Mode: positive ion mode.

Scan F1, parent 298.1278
BIG PEAKS (above 50% of base peak): 234.1099
MID-SIZE PEAKS (10-50%): 91.0545 [C7H7+] 103.0540 [C8H7+ loss of C6H13NO6] 120.0807 [C8H10N+ loss of C6H10O6] 130.0649 [C9H8N+ loss of C5H12O6] 131.0581 132.0799 [C9H10N+ loss of C5H10O6] 144.0798 [C10H10N+ loss of C4H10O6] 156.0809 [C11H10N+ loss of C3H10O6] 162.0907 [C10H12NO+ loss of C4H8O5] 216.1011 [C13H14NO2+ loss of CH6O4] 235.1167 262.1054 [C14H16NO4+ loss of 2 H2O] 280.1178 [C14H18NO5+ loss of H2O]
SMALL PEAKS (below 10%): 79.0560 84.0816 87.0305 95.0651 96.0470 105.0695 [C8H9+ loss of C6H11NO6] 110.0704 114.0532 117.0703 [C9H9+ loss of C5H11NO6] 121.0830 129.0689 [C10H9+ loss of C4H11NO6] 134.0973 152.0747 166.0920 170.0945 174.0899 176.0718 186.0937 198.0905 [C13H12NO+ loss of CH8O5] 204.1231 217.1006 263.1092
ID: Ion C14H20NO6+, likely [M+H]+ of C14H19NO6; structure open. Likely class: Carboxylic acids and derivatives. Confidence 0.98. tR 0.6 min.
Possible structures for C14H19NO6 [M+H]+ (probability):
- O=C(O)C(Cc1ccccc1)NCC1(O)OCC(O)C1O: 0.28
- O=CC(NC(Cc1ccccc1)C(=O)O)C(O)C(O)CO (in silico): 0.05
- O=C(O)C(Cc1ccccc1)N=CC(O)C(O)C(O)CO (in silico): 0.03
- something else: 0.64

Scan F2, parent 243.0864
BIG PEAKS (above 50% of base peak): 172.0860 [C10H10N3+ loss of C2HNO2] 198.0649 [C11H8N3O+ loss of CH3NO] 216.0757 [C11H10N3O2+ loss of HCN]
MID-SIZE PEAKS (10-50%): 103.0551 130.0654 [C9H8N+ loss of C3H3N3O2] 145.0768 157.0634 [C9H7N3+•] 170.0706 [C10H8N3+ loss of C2H3NO2] 173.0861 199.0718 243.0871 [C12H11N4O2+ (precursor)]
SMALL PEAKS (below 10%): 93.0719 110.0722 118.0612 148.1080 183.0750 200.0783
ID: Level 2: lumichrome | C12H10N4O2 | [M+H]+ | Cc1cc2nc3[nH]c(=O)[nH]c(=O)c3nc2cc1C Stereochemistry is not determined. (Pteridines and derivatives). tR 3.6 min.

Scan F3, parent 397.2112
BIG PEAKS (above 50% of base peak): 272.1271 [C16H18NO3+ loss of C7H11NO]
MID-SIZE PEAKS (10-50%): 180.1020 [C10H14NO2+] 273.1273 [C20H17O+ loss of C3H12N2O3]
SMALL PEAKS (below 10%): 181.1029 212.1056 [C14H14NO+ loss of C9H15NO3] 271.1201
ID: The ion is C23H29N2O4+. Confidence 0.97. tR 3.7 min.

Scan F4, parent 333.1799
BIG PEAKS (above 50% of base peak): 243.1468 245.1273 [C14H17N2O2+ loss of C4H8O2] 257.1642 [C16H21N2O+ loss of C2H4O3] 302.1608 [C17H22N2O3+•]
MID-SIZE PEAKS (10-50%): 149.0590 [C9H9O2+ loss of C9H16N2O2] 227.1184 [C14H15N2O+ loss of C4H10O3] 228.1228 [C11H18NO4+ loss of C7H7N] 241.1327 [C15H17N2O+ loss of C3H8O3] 242.1362 244.1511 246.1310 255.1492 [C16H19N2O+ loss of C2H6O3] 258.1699 260.1507 [C15H20N2O2+•] 287.1372 [C16H19N2O3+ loss of C2H6O] 301.1535 [C17H21N2O3+ loss of CH4O] 303.1630 333.1785 [C18H25N2O4+ (precursor)]
SMALL PEAKS (below 10%): 105.0342 [C7H5O+] 120.0812 [C8H10N+] 134.0940 150.0630 162.0893 213.1019 [C13H13N2O+ loss of C5H12O3] 217.1320 [C13H17N2O+ loss of C5H8O3] 229.1337 [C14H17N2O+ loss of C4H8O3] 240.1338 256.1515 257.1310 261.1549 271.1063 [C15H15N2O3+ loss of C3H10O] 283.1411 284.1446 286.1309 288.1397 303.1324 [C16H19N2O4+ loss of C2H6]
ID: Ion C18H25N2O4+, likely [M+H]+ of C18H24N2O4; structure open. Confidence 0.91. tR 4.2 min.

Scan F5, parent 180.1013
BIG PEAKS (above 50% of base peak): 120.0810 [C8H10N+ loss of C2H4O2] 121.0879 [C8H11N+•]
MID-SIZE PEAKS (10-50%): 106.0653 [C7H8N+ loss of C3H6O2] 180.1012 [C10H14NO2+ (precursor)]
SMALL PEAKS (below 10%): 107.0727 122.0915 162.0924
ID: The ion is C10H14NO2+. Likely class: Pyridines and derivatives. May be an in-source fragment. Confidence 1.00. tR 4.2 min.

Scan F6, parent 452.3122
BIG PEAKS (above 50% of base peak): 452.3113 [C24H42N3O5+ (precursor)]
MID-SIZE PEAKS (10-50%): 110.0713 [C5H8N3+] 156.0756 [C6H10N3O2+] 406.3058 [C23H40N3O3+ loss of CH2O2] 431.3344
SMALL PEAKS (below 10%): 83.0615 95.0627 107.0860 [C8H11+] 111.0727 112.0868 [C5H10N3+] 124.0746 [C7H10NO+] 149.1337 157.0791 159.0551 [C9H7N2O+] 163.1146 166.0880 168.1013 [C9H14NO2+] 173.1286 [C8H17N2O2+] 180.1015 [C10H14NO2+] 294.1831 316.1537 407.3118 408.3185 409.3217 432.3398 449.2934 450.2935
ID: Ion C24H42N3O5+, likely [M+H]+ of C24H41N3O5; structure open. Likely class: Carboxylic acids and derivatives. Confidence 0.90. tR 4.3 min.
Possible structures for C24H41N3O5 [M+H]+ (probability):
- O=C(O)CCCCCCCCCCCCCCCCC(=O)NC(Cc1cnc[nH]1)C(=O)O (in silico): 0.12
- O=C(CCCCCCCC1OC1CCCCCCCCO)NC(Cc1cnc[nH]1)C(=O)O (in silico): 0.04
- something else: 0.84

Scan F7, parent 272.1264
BIG PEAKS (above 50% of base peak): 257.1032 [C15H15NO3+•] 272.1266 [C16H18NO3+ (precursor)]
MID-SIZE PEAKS (10-50%): 198.0901 [C13H12NO+ loss of C3H6O2] 199.0970 211.0989 [C14H13NO+•] 212.1064 [C14H14NO+ loss of C2H4O2] 213.1125 226.1207
SMALL PEAKS (below 10%): 106.0650 [C7H8N+ loss of C9H10O3] 107.0493 [C7H7O+ loss of C9H11NO2] 107.0851 [C8H11+ loss of C8H7NO3] 109.0617 119.0849 [C9H11+ loss of C7H7NO3] 148.0756 [C9H10NO+ loss of C7H8O2] 158.0676 184.0776 189.0532 [C11H9O3+ loss of C5H9N] 195.0904 196.1131 197.0826 200.1069 [C13H14NO+ loss of C3H4O2] 201.1087 210.1078 214.1200 227.1258 254.1201 258.1061
ID: Ion C16H18NO3+, likely [M+H]+ of C16H17NO3; structure open. Confidence 0.95. tR 4.5 min.

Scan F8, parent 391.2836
BIG PEAKS (above 50% of base peak): 355.2623 [C24H35O2+ loss of 2 H2O]
MID-SIZE PEAKS (10-50%): 107.0862 [C8H11+] 121.1021 145.1013 [C11H13+] 159.1156 [C12H15+] 161.1316 [C12H17+] 173.1327 [C13H17+] 185.1331 213.1622 [C16H21+ loss of C8H18O4] 247.1644 337.2518 [C24H33O+ loss of 3 H2O] 356.2652
SMALL PEAKS (below 10%): 95.0861 [C7H11+] 105.0697 [C8H9+] 119.0857 [C9H11+] 133.1009 [C10H13+] 137.0960 [C9H13O+] 143.0858 [C11H11+] 147.1160 [C11H15+] 149.0975 157.0992 163.1181 171.1156 [C13H15+] 175.1441 193.1186 195.0861 197.1321 [C15H17+ loss of C9H22O4] 211.1467 [C16H19+ loss of C8H20O4] 227.1811 229.1552 239.1793 261.1850 [C17H25O2+ loss of C7H14O2] 335.2473 353.2462 371.2528 373.2765
ID: The ion is C24H39O4+. Likely class: Steroids and steroid derivatives. Confidence 1.00. tR 4.6 min.

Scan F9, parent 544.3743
BIG PEAKS (above 50% of base peak): 526.3625 [C31H48N3O4+ loss of H2O] 544.3759 [C31H50N3O5+ (precursor)]
MID-SIZE PEAKS (10-50%): 124.0868 [C6H10N3+] 170.0910 [C7H12N3O2+] 508.3542 [C31H46N3O3+ loss of 2 H2O] 509.3556 527.3652
SMALL PEAKS (below 10%): 209.0762 209.1208 299.1741 [C18H23N2O2+] 404.1950 419.2136 421.2319
ID: Ion C31H50N3O5+, likely [M+H]+ of C31H49N3O5; structure open. Likely class: Steroids and steroid derivatives. Confidence 0.96. tR 4.8 min.
Possible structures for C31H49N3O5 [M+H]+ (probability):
- CC(CCC(=O)O)C1CCC2C3C(O)CC4CC(NC(Cc5cncn5C)C(=O)O)CCC4(C)C3CCC12C: 0.19
- CC(CCC(=O)NC(Cc1cncn1C)C(=O)O)C1CCC2C3CCC4CC(O)CCC4(C)C3CC(O)C12C (in silico): 0.10
- CC(CCC(=O)NC(Cc1cncn1C)C(=O)O)C1CCC2C3C(O)CC4CC(O)CCC4(C)C3CCC12C (in silico): 0.07
- something else: 0.64

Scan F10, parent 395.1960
BIG PEAKS (above 50% of base peak): 289.1529 [C16H21N2O3+ loss of C7H6O]
MID-SIZE PEAKS (10-50%): 107.0493 [C7H7O+] 152.0698 [C8H10NO2+] 229.1305 290.1578
SMALL PEAKS (below 10%): 193.0834 195.0881 209.0730 230.1373 [C11H20NO4+ loss of C12H7N] 271.1396 273.1204 288.1471
ID: Ion C23H27N2O4+, likely [M+H]+ of C23H26N2O4; structure open. Confidence 0.96. tR 5.0 min.

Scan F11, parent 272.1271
BIG PEAKS (above 50% of base peak): 201.0539 [C12H9O3+ from *C(=O)C=CC=Cc1ccc2c(c1)OCO2]
MID-SIZE PEAKS (10-50%): 115.0547 [C9H7+ loss of C7H11NO3] 135.0438 [C8H7O2+ loss of C8H11NO] 143.0488 [C10H7O+ loss of C6H11NO2] 171.0435 [C11H7O2+ loss of C5H11NO] 202.0574
SMALL PEAKS (below 10%): 136.0473 137.0835 159.0437 [C10H7O2+ loss of C6H11NO] 173.0588 [C11H9O2+ from *C=CC=Cc1ccc2c(c1)OCO2] 272.1278 [C16H18NO3+ (precursor)]
ID: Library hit: Piperyline; C16H17NO3; [M+H]+; N1(C(=O)C=CC=Cc2ccc3c(c2)OCO3)CCCC1. Compound class: Organoheterocyclic compounds > Benzodioxoles. tR 5.1 min.

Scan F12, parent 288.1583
BIG PEAKS (above 50% of base peak): 135.0435 [C8H7O2+ methylenedioxybenzyl or methoxybenzoyl]
MID-SIZE PEAKS (10-50%): 136.0471 138.0905 [C8H12NO+ from *C=CC(=O)N1CCCCC1] 288.1580 [C17H22NO3+ (precursor)]
ID: [M+H]+ of Piperanine (C17H21NO3); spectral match. O=C(C=CCCc1ccc2c(c1)OCO2)N1CCCCC1. Class: Benzodioxoles. tR 5.5 min.

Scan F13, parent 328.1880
BIG PEAKS (above 50% of base peak): 131.0489 [C9H7O+ loss of C11H19NO2]
MID-SIZE PEAKS (10-50%): 103.0545 [C8H7+] 161.0592 [C10H9O2+ loss of C10H17NO]
SMALL PEAKS (below 10%): 97.0660 109.1021 132.0516 149.0594 [C9H9O2+ loss of C11H17NO] 151.1464 152.1055 328.1920 [C20H26NO3+ (precursor)]
ID: The ion is C20H26NO3+. Likely class: Benzodioxoles. Confidence 1.00. tR 6.3 min.

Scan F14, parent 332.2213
BIG PEAKS (above 50% of base peak): 135.0433 [C8H7O2+ loss of C12H23NO] 149.0594 [C9H9O2+ loss of C11H21NO]
MID-SIZE PEAKS (10-50%): 105.0339 [C7H5O+] 150.0616
SMALL PEAKS (below 10%): 97.0652 [C6H9O+] 105.0701 [C8H9+] 111.0447 [C6H7O2+] 111.0807 [C7H11O+] 123.0796 [C8H11O+] 136.0476 149.1302
ID: Tentative composition C20H30NO3+. Likely class: Benzodioxoles. Confidence 0.78. tR 6.6 min.

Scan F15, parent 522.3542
BIG PEAKS (above 50% of base peak): 184.0720 [C5H15NO4P+]
MID-SIZE PEAKS (10-50%): 104.1073 [C5H14NO+] 522.3553 [C26H53NO7P+ (precursor)]
SMALL PEAKS (below 10%): 86.0981 124.9992 [C2H6O4P+] 185.0762 504.3423 [C26H51NO6P+ loss of H2O]
ID: lysophosphatidylcholine; LPC 18:1; C26H52NO7P; [M+H]+. tR 6.7 min.

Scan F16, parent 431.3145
BIG PEAKS (above 50% of base peak): 253.1942 [C19H25+ loss of C8H18O4] 255.2095 [C19H27+ loss of C8H16O4] 271.2044 [C19H27O+ loss of C8H16O3] 273.2194 [C19H29O+ loss of C8H14O3]
MID-SIZE PEAKS (10-50%): 121.1007 [C9H13+] 147.1164 [C11H15+] 157.1003 [C12H13+] 159.1160 [C12H15+] 161.1307 254.1968 272.2098 274.2242 413.3066 415.3177
SMALL PEAKS (below 10%): 93.0706 95.0859 [C7H11+] 97.0654 [C6H9O+] 107.0867 113.0599 [C6H9O2+] 119.0856 [C9H11+] 123.0800 [C8H11O+] 133.1014 [C10H13+] 135.0813 135.1166 [C10H15+] 145.1014 [C11H13+] 148.1208 162.1352 171.1151 173.1298 183.1165 [C14H15+] 185.1309 256.2138 355.2616 [C24H35O2+ loss of C3H8O2] 431.3161 [C27H43O4+ (precursor)]
ID: The ion is C27H43O4+. Likely class: Steroids and steroid derivatives. Confidence 1.00. tR 6.7 min.

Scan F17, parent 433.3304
BIG PEAKS (above 50% of base peak): 255.2096 [C19H27+ loss of C8H18O4] 273.2199 [C19H29O+ loss of C8H16O3]
MID-SIZE PEAKS (10-50%): 147.1168 [C11H15+] 161.1312 [C12H17+] 256.2132 274.2237 415.3199 [C27H43O3+ loss of H2O]
SMALL PEAKS (below 10%): 121.1006 [C9H13+] 145.1003 [C11H13+] 159.1157 [C12H15+] 173.1320 [C13H17+] 357.2784 [C24H37O2+ loss of C3H8O2] 416.3247 433.3297 [C27H45O4+ (precursor)]
ID: The ion is C27H45O4+. Confidence 1.00. tR 7.1 min.

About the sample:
Species: Homo sapiens
MS platform: maXis
Preparation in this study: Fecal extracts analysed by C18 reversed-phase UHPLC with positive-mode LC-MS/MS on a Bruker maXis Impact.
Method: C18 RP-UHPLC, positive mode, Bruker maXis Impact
Treatment: baseline before ketone supplementation
Material: feces
Time: baseline
Title: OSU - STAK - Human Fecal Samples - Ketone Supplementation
Keywords: fecal, ketone, human
